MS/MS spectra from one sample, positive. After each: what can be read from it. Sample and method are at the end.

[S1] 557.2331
120.081 76 C8H10N+
136.076 100 C8H10NO+
193.097 22 C10H13N2O2+
205.097 30 C11H13N2O2+
221.092 24 C11H13N2O3+
239.102 49 C11H15N2O4+
262.118 25 C13H16N3O3+
291.145 26 C14H19N4O3+
307.140 47 C14H19N4O4+
319.140 50 C15H19N4O4+
335.135 31 C15H19N4O5+
454.208 87 C23H28N5O5+ (loss of C3H5NO3)
482.204 20
557.234 39 C26H33N6O8+ precursor
Assignment: Ion C26H33N6O8+, likely [M+H]+ of C26H32N6O8; structure open. Class: Polypeptides. Retention time: 507 s.
Chance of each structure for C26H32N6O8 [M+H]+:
- NC(Cc1ccccc1)C(=O)NCC(=O)NCC(=O)NCC(=O)NC(Cc1ccc(O)cc1)C(=O)NCC(=O)O (in silico), p=7%
- NC(Cc1ccc(O)cc1)C(=O)NCC(=O)NCC(=O)NCC(=O)NC(Cc1ccccc1)C(=O)NCC(=O)O (in silico), p=3%
- none of these, p=90%

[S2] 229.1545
70.065 21 C4H8N+ (loss of C7H13NO3)
72.081 28 C4H10N+ (loss of C7H11NO3)
86.096 20 C5H12N+ (loss of C6H9NO3)
116.070 25 C5H10NO2+ (loss of C6H11NO)
129.102 4 C6H13N2O+ (loss of C5H8O2)
130.086 100 C6H12NO2+ (loss of C5H9NO)
229.154 21 C11H21N2O3+ precursor
Assignment: Ion C11H21N2O3+, likely [M+H]+ of C11H20N2O3; structure open. Class: Carboxylic acids and derivatives. Retention time: 508 s.

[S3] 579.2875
70.065 5 C4H8N+
112.087 3 C5H10N3+
140.082 3 C6H10N3O+
268.139 3
269.123 2
276.133 3 C14H18N3O3+
277.117 3 C14H17N2O4+
286.151 15 C11H20N5O4+
414.210 4 C16H28N7O6+ (loss of C9H11NO2)
416.192 3 C20H26N5O5+ (loss of C5H13N3O3)
432.219 14 C16H30N7O7+ (loss of C9H9NO)
433.217 3 C17H31N5O8+•
561.275 3
579.288 100 C25H39N8O8+ precursor
Assignment: Ion C25H39N8O8+, likely [M+H]+ of C25H38N8O8; structure open. Class: Polypeptides. Retention time: 508 s.
Chance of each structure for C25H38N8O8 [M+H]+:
- CC(=O)NC(CO)C(=O)NC(CCCNC(=N)N)C(=O)NC(CCC(N)=O)C(=O)NC(Cc1ccccc1)C(=O)O (in silico), p=19%
- none of these, p=81%

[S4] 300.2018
70.065 31
86.096 21
89.060 100 C4H9O2+
116.070 13
133.086 71 C6H13O3+ (loss of C6H17NO4)
136.076 9
139.061 10
141.102 9
157.133 8
169.097 12
177.112 23
210.062 58
229.154 14
283.175 60 C12H27O7+ (loss of NH3)
Assignment: Composition C12H30NO7+; not identified further. Class: Organooxygen compounds. Retention time: 508 s.

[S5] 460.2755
70.065 8 C4H8N+
72.081 6 C4H10N+
86.096 75 C5H12N+
133.061 49 C4H9N2O3+
187.144 89 C9H19N2O2+
215.139 100 C10H19N2O3+
229.118 15 C10H17N2O4+
246.144 92 C10H20N3O4+
328.222 12 C16H30N3O4+ (loss of C4H8N2O3)
Assignment: Ion C20H38N5O7+, likely [M+H]+ of C20H37N5O7; structure open. Retention time: 508 s.

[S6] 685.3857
70.065 27 C4H8N+
101.071 9 C4H9N2O+
115.086 9 C5H11N2O+
147.076 13 C5H11N2O3+
198.123 8 C9H16N3O2+
226.118 100 C10H16N3O3+
260.160 23 C11H22N3O4+
311.207 6
313.150 7
339.202 44
426.234 19
468.244 9 C21H34N5O7+
485.271 100 C21H37N6O7+
539.319 15
Assignment: Ion C30H53N8O10+, likely [M+H]+ of C30H52N8O10; structure open. Class: Polypeptides. Retention time: 509 s.

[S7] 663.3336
70.065 37 C4H8N+
136.076 4 C8H10NO+
217.118 100 C9H17N2O4+
233.128 19 C13H17N2O2+
261.123 15 C14H17N2O3+
266.150 10 C13H20N3O3+
284.159 4 C13H22N3O4+
305.149 6 C16H21N2O4+
348.155 5 C17H22N3O5+
419.227 9
447.223 9
477.233 17 C23H33N4O7+ (loss of C8H14N2O3)
Assignment: Ion C31H47N6O10+, likely [M+H]+ of C31H46N6O10; structure open. Class: Polypeptides. Retention time: 511 s.
Chance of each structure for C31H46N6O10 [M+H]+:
- CC(C)C(N)C(=O)NC(CO)C(=O)N1CCCC1C(=O)NC(Cc1ccc(O)cc1)C(=O)N1CCCC1C(=O)NC(C(=O)O)C(C)O (in silico), p=16%
- none of these, p=84%

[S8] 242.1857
84.081 9 C5H10N+ (loss of C7H14N2O2)
86.096 15 C5H12N+ (loss of C7H12N2O2)
129.102 100 C6H13N2O+ (loss of C6H11NO)
242.186 25 C12H24N3O2+ precursor
Assignment: Composition C12H24N3O2+; not identified further. Class: Carboxylic acids and derivatives. Retention time: 512 s.
Chance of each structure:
- isoleucyl-lysine, CCC(C)C(N)C(=O)NC(CCCCN)C(=O)O as [M+H-H2O]+, p=9%
- 3-(4-aminobutyl)-6-(2-methylpropyl)piperazine-2,5-dione, CC(C)CC1NC(=O)C(CCCCN)NC1=O as [M+H]+, p=8%
- none of these, p=83%

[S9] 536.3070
84.081 9 C5H10N+
120.080 8 C8H10N+
129.102 100 C6H13N2O+
231.148 6 C14H19N2O+
243.134 12 C11H19N2O4+
276.170 46 C15H22N3O2+
286.139 8 C12H20N3O5+
387.202 5 C20H27N4O4+ (loss of C6H15NO3)
389.238 9 C17H33N4O6+ (loss of C9H9NO)
405.212 24 C20H29N4O5+ (loss of C6H13NO2)
536.308 38 C26H42N5O7+ precursor
Assignment: Ion C26H42N5O7+, likely [M+H]+ of C26H41N5O7; structure open. Class: Polypeptides. Retention time: 513 s.
Chance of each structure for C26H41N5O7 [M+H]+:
- CC(C)CC(NC(=O)C(CCC(=O)O)NC(=O)C(CCCCN)NC(=O)C(N)Cc1ccccc1)C(=O)O (in silico), p=7%
- CCC(C)C(NC(=O)C(CCC(=O)O)NC(=O)C(CCCCN)NC(=O)C(N)Cc1ccccc1)C(=O)O (in silico), p=3%
- none of these, p=90%

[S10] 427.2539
70.065 29 C4H8N+
86.096 6 C5H12N+
116.071 10 C5H10NO2+
187.144 12 C9H19N2O2+
213.123 100 C10H17N2O3+
230.113 5 C9H16N3O4+ (loss of C11H19NO2)
267.090 5
343.164 6
373.177 11
Assignment: Ion C20H35N4O6+, likely [M+H]+ of C20H34N4O6; structure open. Class: Polypeptides. Retention time: 513 s.
Chance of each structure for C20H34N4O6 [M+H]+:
- CCC(C)C(N)C(=O)NC(C(=O)N1CCCC1C(=O)N1CCCC1C(=O)O)C(C)O (in silico), p=7%
- CC(C)CC(N)C(=O)NC(C(=O)N1CCCC1C(=O)N1CCCC1C(=O)O)C(C)O (in silico), p=6%
- none of these, p=87%

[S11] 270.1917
70.065 19 C4H8N+
84.081 5 C5H10N+ (loss of C7H14N4O2)
86.096 9 C5H12N+ (loss of C7H12N4O2)
112.087 20 C5H10N3+ (loss of C7H14N2O2)
120.081 16 C8H10N+ (loss of C4H14N4O2)
121.084 7
129.102 7 C6H13N2O+ (loss of C6H11N3O)
157.108 66 C6H13N4O+ (loss of C6H11NO)
183.149 15 C10H19N2O+ (loss of C2H5N3O)
211.144 7 C11H19N2O2+ (loss of CH5N3)
225.171 16 C11H21N4O+ (loss of CH3NO)
242.197 100 C11H24N5O+ (loss of CO)
253.165 5 C12H21N4O2+ (loss of NH3)
270.192 47 C12H24N5O2+ precursor
Assignment: Ion formula probably C12H24N5O2+. Class: Carboxylic acids and derivatives. Retention time: 514 s.

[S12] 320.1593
72.081 17 C4H10N+
175.086 18 C10H11N2O+ (loss of C6H11NO3)
221.092 100 C11H13N2O3+ (loss of C5H9NO)
320.160 11 C16H22N3O4+ precursor
Assignment: Ion C16H22N3O4+, likely [M+H]+ of C16H21N3O4; structure open. Class: Carboxylic acids and derivatives. Retention time: 515 s.
Chance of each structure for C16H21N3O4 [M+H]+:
- CC(C)C(N)C(=O)NC(CC1C(=O)Nc2ccccc21)C(=O)O (in silico), p=11%
- none of these, p=89%

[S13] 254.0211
86.096 7
99.008 16 C4H3O3+ (loss of C7H6ClNO)
110.071 14
120.081 15
128.026 24
138.010 11 C7H5ClN+ (loss of C4H4O4)
156.076 16
166.005 19 C8H5ClNO+ (loss of C3H4O3)
180.021 100 C9H7ClNO+ (loss of C2H2O3)
184.016 28 C8H7ClNO2+ (loss of C3H2O2)
208.016 75 C10H7ClNO2+ (loss of CH2O2)
226.026 15 C10H9ClNO3+ (loss of CO)
236.011 19 C11H7ClNO3+ (loss of H2O)
254.021 10 C11H9ClNO4+ precursor
Assignment: Composition C11H9ClNO4+; not identified further. Retention time: 516 s.

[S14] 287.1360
70.065 10 C4H8N+
72.081 5 C4H10N+
86.096 4 C5H12N+
99.081 5 C6H11O+ (loss of C8H9N2NaO2)
116.071 9 C5H10NO2+ (loss of C9H10NNaO)
129.065 3 C5H9N2O2+ (loss of C9H11NaO)
130.050 6 C5H8NO3+ (loss of C9H12NNa)
140.068 4 C5H11NNaO2+ (loss of C9H9NO)
141.091 3 C8H13O2+ (loss of C6H7N2NaO)
147.076 5 C5H11N2O3+ (loss of C9H9Na)
188.068 39 C9H11NNaO2+ (loss of C5H9NO)
188.091 14 C9H13N2NaO+•
244.009 6
287.136 100 C14H20N2NaO3+ precursor
Assignment: Ion C14H20N2NaO3+, likely [M+Na]+ of C14H20N2O3; structure open. Class: Carboxylic acids and derivatives. Retention time: 516 s.
Chance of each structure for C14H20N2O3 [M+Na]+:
- Valylphenylalanine, CC(C)C(N)C(=O)NC(Cc1ccccc1)C(=O)O, p=7%
- Phenylalanylvaline, CC(C)C(NC(=O)C(N)Cc1ccccc1)C(=O)O, p=6%
- none of these, p=87%

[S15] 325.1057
60.081 6 C3H10N+
70.065 24 C4H8N+
72.081 7 C4H10N+
86.096 100 C5H12N+
120.081 16 C8H10N+
124.006 20 C2H6NO3S+
129.102 10 C6H13N2O+ (loss of C5H8O6S)
130.086 6 C6H12NO2+ (loss of C5H9NO5S)
132.102 80 C6H14NO2+ (loss of C5H7NO5S)
136.075 6 C8H10NO+ (loss of C3H11NO6S)
137.046 8
166.016 10 C4H8NO4S+ (loss of C7H13NO3)
204.065 17
237.090 8 C8H17N2O4S+ (loss of C3H4O3)
Assignment: Ion C11H21N2O7S+, likely [M+H]+ of C11H20N2O7S; structure open. Class: Carboxylic acids and derivatives. Retention time: 519 s.

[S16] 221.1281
56.050 19 C3H6N+ (loss of C9H11NO2)
58.065 19 C3H8N+ (loss of C9H9NO2)
74.060 29 C3H8NO+ (loss of C9H9NO)
84.044 18 C4H6NO+ (loss of C8H11NO)
92.080 10
101.071 100 C4H9N2O+ (loss of C8H8O)
120.081 93 C8H10N+ (loss of C4H7NO2)
132.081 9 C9H10N+ (loss of C3H7NO2)
147.063 10
158.096 43 C11H12N+ (loss of CH5NO2)
175.087 27 C10H11N2O+ (loss of C2H6O)
176.107 82 C11H14NO+ (loss of CH3NO)
177.102 25 C10H13N2O+ (loss of C2H4O)
221.128 77 C12H17N2O2+ precursor
Assignment: Composition C12H17N2O2+; not identified further. Retention time: 519 s.

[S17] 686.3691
70.065 23 C4H8N+
86.096 7 C5H12N+
147.076 24 C5H11N2O3+
199.107 13 C9H15N2O3+
227.102 78 C10H15N2O4+
260.160 51 C11H22N3O4+
312.190 7
314.135 14
340.186 47 C16H26N3O5+
427.218 23
486.255 100 C21H36N5O8+
540.301 19 C25H42N5O8+ (loss of C5H10N2O3)
573.290 8 C29H41N4O8+ (loss of CH11N3O3)
686.372 8 C30H52N7O11+ precursor
Assignment: Ion C30H52N7O11+, likely [M+H]+ of C30H51N7O11; structure open. Retention time: 520 s.

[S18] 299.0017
207.975 13 C9H7BrN+ (loss of C2H5NO3)
234.986 17 C10H8BrN2+ (loss of CH2O2 + H2O)
235.970 31 C10H7BrNO+ (loss of CH5NO2)
252.997 100 C10H10BrN2O+ (loss of CH2O2)
280.991 35 C11H10BrN2O2+ (loss of H2O)
281.975 5 C11H9BrNO3+ (loss of NH3)
299.002 30 C11H12BrN2O3+ precursor
Assignment: Ion C11H12BrN2O3+, likely [M+H]+ of C11H11BrN2O3; structure open. Retention time: 521 s.
Chance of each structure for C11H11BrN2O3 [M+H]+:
- NC(CC1C(=O)Nc2c(Br)cccc21)C(=O)O, p=16%
- NC(CC1C(=O)Nc2ccc(Br)cc21)C(=O)O (in silico), p=9%
- NC(CC1C(=O)Nc2cc(Br)ccc21)C(=O)O (in silico), p=3%
- none of these, p=72%

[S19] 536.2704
70.065 64 C4H8N+
72.081 7 C4H10N+
84.081 6 C5H10N+
120.081 11 C8H10N+
169.133 65 C9H17N2O+
197.128 82 C10H17N2O2+
205.118 6 C8H17N2O4+
207.113 8 C11H15N2O2+
235.108 6 C12H15N2O3+
284.160 15 C13H22N3O4+
302.171 100 C13H24N3O5+
314.150 14 C17H20N3O3+
403.233 9
431.228 8 C22H31N4O5+ (loss of C3H7NO3)
Assignment: Ion C25H38N5O8+, likely [M+H]+ of C25H37N5O8; structure open. Class: Polypeptides. Retention time: 522 s.
Chance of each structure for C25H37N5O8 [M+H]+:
- CC(C)C(NC(=O)C1CCCN1C(=O)C(CO)NC(=O)C(N)Cc1ccccc1)C(=O)NC(CO)C(=O)O (in silico), p=20%
- none of these, p=80%

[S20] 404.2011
70.065 13 C4H8N+
72.081 6 C4H10N+
84.044 9 C4H6NO+
84.081 6 C5H10N+
86.096 41 C5H12N+
102.055 14 C4H8NO2+
116.070 4 C5H10NO2+
129.066 7 C5H9N2O2+
144.065 41 C6H10NO3+
162.076 100 C6H12NO4+
197.128 49 C10H17N2O2+
215.139 69 C10H19N2O3+ (loss of C7H11NO5)
225.123 11 C11H17N2O3+ (loss of C6H13NO5)
243.133 8 C11H19N2O4+ (loss of C6H11NO4)
Assignment: Ion C17H30N3O8+, likely [M+H]+ of C17H29N3O8; structure open. Retention time: 523 s.

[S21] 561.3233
86.096 51 C5H12N+
187.144 81 C9H19N2O2+
200.139 5 C9H18N3O2+
215.139 100 C10H19N2O3+
216.098 30 C8H14N3O4+
217.082 25 C8H13N2O5+
228.134 46 C10H18N3O3+
234.108 34 C8H16N3O5+
328.222 14 C16H30N3O4+
329.181 28
330.165 17 C14H24N3O6+
347.192 22 C14H27N4O6+
442.263 5
543.312 7 C24H43N6O8+ (loss of H2O)
Assignment: Ion C24H45N6O9+, likely [M+H]+ of C24H44N6O9; structure open. Retention time: 523 s.

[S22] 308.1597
72.081 95 C4H10N+
86.096 8 C5H12N+
94.065 14 C6H8N+
117.103 10 C5H13N2O+ (loss of C10H9NO3)
136.076 8 C8H10NO+ (loss of C7H12N2O3)
146.060 9 C9H8NO+ (loss of C6H14N2O3)
174.055 9 C10H8NO2+ (loss of C5H14N2O2)
192.065 62 C10H10NO3+ (loss of C5H12N2O)
209.092 100 C10H13N2O3+ (loss of C5H9NO)
211.105 9
215.103 8 C9H15N2O4+ (loss of C6H7N)
251.006 13
267.169 11
308.158 36 C15H22N3O4+ precursor
Assignment: Ion C15H22N3O4+, likely [M+H]+ of C15H21N3O4; structure open. Class: Carboxylic acids and derivatives. Retention time: 524 s.
Chance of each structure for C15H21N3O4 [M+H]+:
- CC(C)C(N)C(=O)NC(CC(=O)c1ccccc1N)C(=O)O (in silico), p=19%
- none of these, p=81%

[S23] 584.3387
70.065 20 C4H8N+
86.096 22 C5H12N+
131.118 9 C6H15N2O+
133.061 6 C4H9N2O3+
183.149 37 C10H19N2O+
211.144 54 C11H19N2O2+
225.122 6 C11H17N2O3+
242.149 21 C11H20N3O3+
246.144 12 C10H20N3O4+
326.171 5 C15H24N3O5+
343.197 100 C15H27N4O5+
Assignment: Ion C26H46N7O8+, likely [M+H]+ of C26H45N7O8; structure open. Class: Polypeptides. Retention time: 524 s.

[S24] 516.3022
70.065 34 C4H8N+
86.096 8 C5H12N+
157.097 5 C7H13N2O2+
185.092 27 C8H13N2O3+
187.144 7 C9H19N2O2+
205.118 10 C8H17N2O4+
215.139 4 C10H19N2O3+
302.171 100 C13H24N3O5+
Assignment: Ion C23H42N5O8+, likely [M+H]+ of C23H41N5O8; structure open. Class: Polypeptides. Retention time: 525 s.

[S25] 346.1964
72.081 9 C4H10N+
86.096 100 C5H12N+
118.086 8 C5H12NO2+
183.113 9 C9H15N2O2+ (loss of C6H13NO4)
187.107 6 C8H15N2O3+ (loss of C7H13NO3)
201.123 27 C9H17N2O3+ (loss of C6H11NO3)
215.102 5 C9H15N2O4+ (loss of C6H13NO2)
229.118 40 C10H17N2O4+ (loss of C5H11NO2)
233.113 31 C9H17N2O5+ (loss of C6H11NO)
Assignment: Ion C15H28N3O6+, likely [M+H]+ of C15H27N3O6; structure open. Class: Polypeptides. Retention time: 526 s.
Chance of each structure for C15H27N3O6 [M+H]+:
- Ile-Asp-Val, CCC(C)C(N)C(=O)NC(CC(=O)O)C(=O)NC(C(=O)O)C(C)C, p=48%
- Leu-Asp-Val, CC(C)CC(N)C(=O)NC(CC(=O)O)C(=O)NC(C(=O)O)C(C)C, p=17%
- none of these, p=35%

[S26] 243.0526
74.024 11 C2H4NO2+ (loss of C8H8ClNO)
99.008 18
128.026 82 C6H7ClN+ (loss of C4H5NO3)
154.005 20 C7H5ClNO+ (loss of C3H7NO2)
170.018 12
170.036 66 C8H9ClNO+ (loss of C2H3NO2)
180.021 70 C9H7ClNO+ (loss of CH5NO2)
184.016 36 C8H7ClNO2+ (loss of C2H5NO)
197.029 16
197.047 18 C9H10ClN2O+ (loss of CH2O2)
198.031 14
208.016 42 C10H7ClNO2+ (loss of H2O + NH3)
226.026 100 C10H9ClNO3+ (loss of NH3)
243.054 11 C10H12ClN2O3+ precursor
Assignment: C10H11ClN2O3, [M+H]+: 4-Chlorokynurenine or an isomer (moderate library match). Nc1cc(Cl)ccc1C(=O)CC(N)C(=O)O. Retention time: 529 s.

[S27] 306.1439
72.081 100 C4H10N+
117.102 34 C5H13N2O+ (loss of C10H7NO3)
134.060 5 C8H8NO+ (loss of C7H12N2O3)
146.060 7 C9H8NO+ (loss of C6H12N2O3)
190.050 34 C10H8NO3+ (loss of C5H12N2O)
207.076 11 C10H11N2O3+ (loss of C5H9NO)
306.144 11 C15H20N3O4+ precursor
Assignment: Composition C15H20N3O4+; not identified further. Retention time: 529 s.

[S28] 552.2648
70.065 7 C4H8N+
86.096 6 C5H12N+
132.102 8 C6H14NO2+
136.076 100 C8H10NO+
147.044 4 C9H7O2+
181.097 44 C9H13N2O2+
243.133 17 C11H19N2O4+
258.108 5 C10H16N3O5+
264.133 5
275.102 19 C14H15N2O4+
292.129 59 C14H18N3O4+
371.192 7 C16H27N4O6+ (loss of C9H11NO3)
421.171 15 C19H25N4O7+ (loss of C6H13NO2)
524.374 23
Assignment: Ion C25H38N5O9+, likely [M+H]+ of C25H37N5O9; structure open. Class: Polypeptides. Retention time: 530 s.

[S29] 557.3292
70.065 31 C4H8N+
86.096 10 C5H12N+
133.061 6 C4H9N2O3+
183.149 46 C10H19N2O+
187.144 5 C9H19N2O2+
211.144 64 C11H19N2O2+
246.145 13 C10H20N3O4+
294.181 6 C15H24N3O3+
326.170 7 C15H24N3O5+
343.197 100 C15H27N4O5+
539.319 5 C25H43N6O7+ (loss of H2O)
Assignment: Ion C25H45N6O8+, likely [M+H]+ of C25H44N6O8; structure open. Class: Polypeptides. Retention time: 531 s.

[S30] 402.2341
70.065 6 C4H8N+
72.081 42 C4H10N+
86.096 12 C5H12N+
116.070 4 C5H10NO2+
127.050 7 C5H7N2O2+
155.045 11 C6H7N2O3+
172.071 100 C6H10N3O3+
226.118 20 C10H16N3O3+ (loss of C7H16N2O3)
231.170 23 C11H23N2O3+ (loss of C6H9N3O3)
243.145 14 C10H19N4O3+ (loss of C7H13NO3)
271.140 23 C11H19N4O4+ (loss of C6H13NO2)
339.202 7 C16H27N4O4+ (loss of CH5NO2)
Assignment: Ion C17H32N5O6+, likely [M+H]+ of C17H31N5O6; structure open. Retention time: 532 s.
Chance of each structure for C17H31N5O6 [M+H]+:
- CC(C)CC(NC(=O)C(NC(=O)C(CC(N)=O)NC(=O)CN)C(C)C)C(=O)O (in silico), p=9%
- CCC(C)C(NC(=O)C(NC(=O)C(CC(N)=O)NC(=O)CN)C(C)C)C(=O)O (in silico), p=3%
- none of these, p=88%

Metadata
Sample origin: Homo sapiens
This injection: material: vaginal fluid; method: LC-MS/MS positive, data-dependent MS2 setting IE2
Dataset: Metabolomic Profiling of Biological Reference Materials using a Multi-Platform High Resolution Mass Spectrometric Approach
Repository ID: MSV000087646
